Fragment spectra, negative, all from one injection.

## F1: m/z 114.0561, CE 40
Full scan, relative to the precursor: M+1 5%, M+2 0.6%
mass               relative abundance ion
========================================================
114.0562           100.0              precursor
66.0350            2.2                C4H4N- (loss of CH4O2)
71.0141            1.7                C3H3O2- (loss of C2H5N)
71.0501            0.9                C4H7O- (loss of HNCO)
86.0250            0.8                C3H4NO2- (loss of C2H4)
Ion C5H8NO2-, likely [M-H]- of C5H9NO2; structure open. Likely class: Carboxylic acids and derivatives. It comes off at 11.5 min.
Chance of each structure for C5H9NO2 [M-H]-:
  Proline, O=C(O)C1CCCN1 0.25
  4-methylazetidine-2-carboxylic acid, CC1CC(C(=O)O)N1 0.10
  3-aminocyclobutane-1-carboxylic acid, NC1CC(C(=O)O)C1 0.08
  Allylglycine, C=CCC(N)C(=O)O 0.03
  not listed 0.54

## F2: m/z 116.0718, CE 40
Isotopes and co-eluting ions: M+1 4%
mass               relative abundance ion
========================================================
116.0718           100.0              precursor
73.0297            4.9                C3H5O2- (loss of C2H5N)
74.0249            3.6                C2H4NO2- (loss of C3H6)
59.0136            1.0                C2H3O2- (loss of C3H7N)
61.9750            0.9
Composition C5H10NO2-; not identified further. It comes off at 11.7 min.

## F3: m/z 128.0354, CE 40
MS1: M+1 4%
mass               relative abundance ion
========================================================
128.0356           100.0              precursor
82.0299            1.6                C4H4NO- (loss of CH2O2)
75.0952            1.3
85.0301            1.1                C4H5O2- (loss of HNCO)
99.0655            1.0
Composition C5H6NO3-; not identified further. It comes off at 11.6 min.

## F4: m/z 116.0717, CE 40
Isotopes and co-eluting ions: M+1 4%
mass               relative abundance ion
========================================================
116.0718           100.0              precursor
74.0249            3.4                C2H4NO2- (loss of C3H6)
73.0298            2.1                C3H5O2- (loss of C2H5N)
58.0301            1.2                C2H4NO- (loss of C3H6O)
56.8929            1.1
Composition C5H10NO2-; not identified further. It comes off at 11.2 min.

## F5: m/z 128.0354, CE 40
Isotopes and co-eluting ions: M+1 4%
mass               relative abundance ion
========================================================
128.0355           100.0              precursor
82.0302            1.7                C4H4NO- (loss of CH2O2)
84.0467            1.4
Composition C5H6NO3-; not identified further. It comes off at 11.2 min.

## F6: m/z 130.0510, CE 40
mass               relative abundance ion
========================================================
88.0406            100.0              C3H6NO2- (loss of C2H2O)
130.0508           45.8               precursor
77.0817            16.2
86.0617            15.6               C4H8NO- (loss of CO2)
55.9853            15.5
Composition C5H8NO3-; not identified further. It comes off at 11.4 min.

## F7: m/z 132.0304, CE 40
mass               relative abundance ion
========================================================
115.0038           100.0              C4H3O4- (loss of NH3)
71.0139            37.2               C3H3O2- (loss of CH3NO2)
72.9934            7.4                C2HO3- (loss of C2H5NO)
89.0249            7.0                C3H5O3- (loss of HNCO)
88.0408            5.9                C3H6NO2- (loss of CO2)
132.0304           2.9                precursor
59.0135            2.5
87.0092            2.3
Composition C4H6NO4-; not identified further. It comes off at 11.6 min.

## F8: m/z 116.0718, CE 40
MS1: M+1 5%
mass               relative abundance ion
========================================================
116.0718           100.0              precursor
74.0249            3.4                C2H4NO2- (loss of C3H6)
73.0298            2.7                C3H5O2- (loss of C2H5N)
98.0247            2.0
Composition C5H10NO2-; not identified further. It comes off at 11.6 min.

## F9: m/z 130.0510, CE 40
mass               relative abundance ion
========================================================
88.0406            100.0              C3H6NO2- (loss of C2H2O)
130.0511           34.3               precursor
112.0403           15.7               C5H6NO2- (loss of H2O)
120.0568           13.5
Composition C5H8NO3-; not identified further. It comes off at 11.7 min.

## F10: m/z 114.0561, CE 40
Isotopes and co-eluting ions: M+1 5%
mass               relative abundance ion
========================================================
114.0561           100.0              precursor
71.0140            2.7                C3H3O2- (loss of C2H5N)
66.0349            1.2                C4H4N- (loss of CH4O2)
Ion C5H8NO2-, likely [M-H]- of C5H9NO2; structure open. It comes off at 11.7 min.
Chance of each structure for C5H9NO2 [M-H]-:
  Proline, O=C(O)C1CCCN1 0.14
  4-methylazetidine-2-carboxylic acid, CC1CC(C(=O)O)N1 0.11
  3-aminocyclobutane-1-carboxylic acid, NC1CC(C(=O)O)C1 0.08
  1-methylazetidine-2-carboxylic acid, CN1CCC1C(=O)O 0.04
  2-(ethenylamino)propanoic acid, C=CNC(C)C(=O)O 0.04
  not listed 0.59

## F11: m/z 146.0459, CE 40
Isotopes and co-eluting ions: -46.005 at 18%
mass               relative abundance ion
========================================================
61.9883            100.0
102.0559           13.0               C4H8NO2- (loss of CO2)
128.0352           9.9                C5H6NO3- (loss of H2O)
129.0197           8.5                C5H5O4- (loss of NH3)
59.0138            7.5                C2H3O2- (loss of C3H5NO2)
85.0304            7.0                C4H5O2- (loss of CH3NO2)
58.9707            5.0
50.9754            4.5
Composition C5H8NO4-; not identified further. It comes off at 11.3 min.

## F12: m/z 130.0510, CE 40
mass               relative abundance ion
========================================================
88.0406            100.0              C3H6NO2- (loss of C2H2O)
130.0513           42.5               precursor
88.0070            23.5
86.0612            22.9               C4H8NO- (loss of CO2)
Composition C5H8NO3-; not identified further. It comes off at 11.5 min.

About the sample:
Sample origin: Mus musculus
Acquired on: Thermo Q Exactive Orbitrap
Sample metadata: genotype: control (Arg1fl/fl); material: tumor interstitial fluid (pancreatic ductal adenocarcinoma); chromatography: HILIC; XBridge Amide (100 x 4.6mm,3.5um)
Title: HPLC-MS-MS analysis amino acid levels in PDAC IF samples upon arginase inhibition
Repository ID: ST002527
